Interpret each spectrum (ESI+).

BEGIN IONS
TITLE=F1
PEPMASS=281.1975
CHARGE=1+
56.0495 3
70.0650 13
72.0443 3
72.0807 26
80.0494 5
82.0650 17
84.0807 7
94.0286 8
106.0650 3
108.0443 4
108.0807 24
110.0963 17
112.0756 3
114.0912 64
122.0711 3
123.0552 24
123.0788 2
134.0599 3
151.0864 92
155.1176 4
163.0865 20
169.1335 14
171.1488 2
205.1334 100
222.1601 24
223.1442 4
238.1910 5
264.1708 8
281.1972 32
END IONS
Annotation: Fragment formulas: 205.1334 C12H17N2O+, 151.0864 C8H11N2O+, 114.0912 C6H12NO+. Likely formula C14H24N4O2 ([M+H]+, ion C14H25N4O2+). It comes off at 2.0 min.

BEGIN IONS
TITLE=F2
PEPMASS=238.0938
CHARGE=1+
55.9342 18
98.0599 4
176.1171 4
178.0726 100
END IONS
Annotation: Likely formula C9H11N5O3 ([M+H]+, ion C9H12N5O3+). It comes off at 2.1 min.

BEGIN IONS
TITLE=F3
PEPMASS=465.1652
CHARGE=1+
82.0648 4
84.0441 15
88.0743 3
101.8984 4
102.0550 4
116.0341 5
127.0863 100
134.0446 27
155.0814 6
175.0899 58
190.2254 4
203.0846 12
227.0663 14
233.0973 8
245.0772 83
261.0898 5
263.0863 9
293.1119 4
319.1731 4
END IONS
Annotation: Assigned ions: 245.0772 C9H13N2O6+, 227.0663 C9H11N2O5+, 175.0899 C7H15N2OS+, 134.0446 C4H8NO4+, 127.0863 C6H11N2O+, 84.0441 C4H6NO+. Likely formula C17H28N4O9S ([M+H]+, ion C17H29N4O9S+). Likely class: Polypeptides. It comes off at 1.4 min.
Ranked candidates for C17H28N4O9S [M+H]+: CSCCC(NC(=O)C(C)N)C(=O)NC(CCC(=O)O)C(=O)NC(CC(=O)O)C(=O)O (in silico) 0.18; not listed 0.82

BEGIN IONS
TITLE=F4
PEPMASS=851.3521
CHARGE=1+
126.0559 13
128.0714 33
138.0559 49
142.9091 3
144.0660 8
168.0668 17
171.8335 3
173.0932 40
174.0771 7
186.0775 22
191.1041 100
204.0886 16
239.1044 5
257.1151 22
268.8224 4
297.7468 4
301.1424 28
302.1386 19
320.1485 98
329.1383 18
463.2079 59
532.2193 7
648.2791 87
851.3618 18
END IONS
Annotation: Fragments: 320.1485 C17H22NO5+, 191.1041 C8H11N6+. Likely formula C34H54N6O19 ([M+H]+, ion C34H55N6O19+). Likely class: Carboxylic acids and derivatives. It comes off at 1.8 min.
Ranked candidates for C34H54N6O19 [M+H]+: (NAG)(anNAM)-Aem, CC(=O)NC1C(OC2C3COC(O3)C(NC(C)=O)C2OC(C)C(=O)NC(C)C(=O)NC(CCC(=O)NC(CCCC(N)C(=O)O)C(=O)O)C(=O)O)OC(CO)C(O)C1O 0.06; CC(=O)NC1C(OC2C3COC(O3)C(NC(C)=O)C2OC(C)C(=O)NC(C)C(=O)NC(CCC(=O)O)C(=O)NC(CCCC(N)C(=O)O)C(=O)O)OC(CO)C(O)C1O 0.05; not listed 0.89

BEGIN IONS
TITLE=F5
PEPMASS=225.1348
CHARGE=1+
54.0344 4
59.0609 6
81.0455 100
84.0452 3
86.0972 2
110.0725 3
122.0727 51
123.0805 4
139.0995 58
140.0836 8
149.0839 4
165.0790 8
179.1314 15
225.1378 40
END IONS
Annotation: Likely formula C10H16N4O2 ([M+H]+, ion C10H17N4O2+). Likely class: Diazines. It comes off at 1.2 min.
Ranked candidates for C10H16N4O2 [M+H]+: CCC(O)C(=O)NCc1cnc(C)nc1N (in silico) 0.15; not listed 0.85

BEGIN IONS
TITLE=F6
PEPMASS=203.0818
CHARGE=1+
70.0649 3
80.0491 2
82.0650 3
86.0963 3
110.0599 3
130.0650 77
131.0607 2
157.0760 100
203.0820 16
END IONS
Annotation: The ion is C11H11N2O2+. It comes off at 1.4 min.
Ranked candidates for C11H10N2O2 [M+H]+: Imino-tryptophan, N=C(Cc1c[nH]c2ccccc12)C(=O)O 0.11; not listed 0.89

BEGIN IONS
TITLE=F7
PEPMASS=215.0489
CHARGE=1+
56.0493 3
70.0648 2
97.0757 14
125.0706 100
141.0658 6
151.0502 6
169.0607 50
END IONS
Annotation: Peaks explained: 169.0607 C7H9N2O3+, 125.0706 C6H9N2O+, 97.0757 C5H9N2+. Tentative composition C8H11N2O3S+. It comes off at 1.7 min.

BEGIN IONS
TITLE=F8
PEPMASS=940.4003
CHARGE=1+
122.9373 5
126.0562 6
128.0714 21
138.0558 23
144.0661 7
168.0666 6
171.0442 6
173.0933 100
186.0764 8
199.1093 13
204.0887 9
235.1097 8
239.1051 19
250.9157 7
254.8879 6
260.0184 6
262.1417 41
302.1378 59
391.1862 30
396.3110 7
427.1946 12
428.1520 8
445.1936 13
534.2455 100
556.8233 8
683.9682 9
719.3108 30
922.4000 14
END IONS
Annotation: Main product ions: 302.1378 C17H20NO4+, 144.0661 C6H10NO3+, 128.0714 C6H10NO2+. Formula C37H61N7O21, ion [M+H]+. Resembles (NAG)(NAM)-AemA (CC(=O)NC1C(OC2C(CO)OC(O)C(NC(C)=O)C2OC(C)C(=O)NC(C)C(=O)NC(CCC(=O)NC(CCCC(N)C(=O)O)C(=O)NC(C)C(=O)O)C(=O)O)OC(CO)C(O)C1O) but not peak for peak; possibly an isomer. (Carboxylic acids and derivatives). It comes off at 1.4 min.

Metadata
Sample origin: Escherichia coli
Mass spectrometer: Orbitrap ID-X
Method: Orbitrap ID-X LC-MS/MS
Extract: methanol pellet extraction
Study: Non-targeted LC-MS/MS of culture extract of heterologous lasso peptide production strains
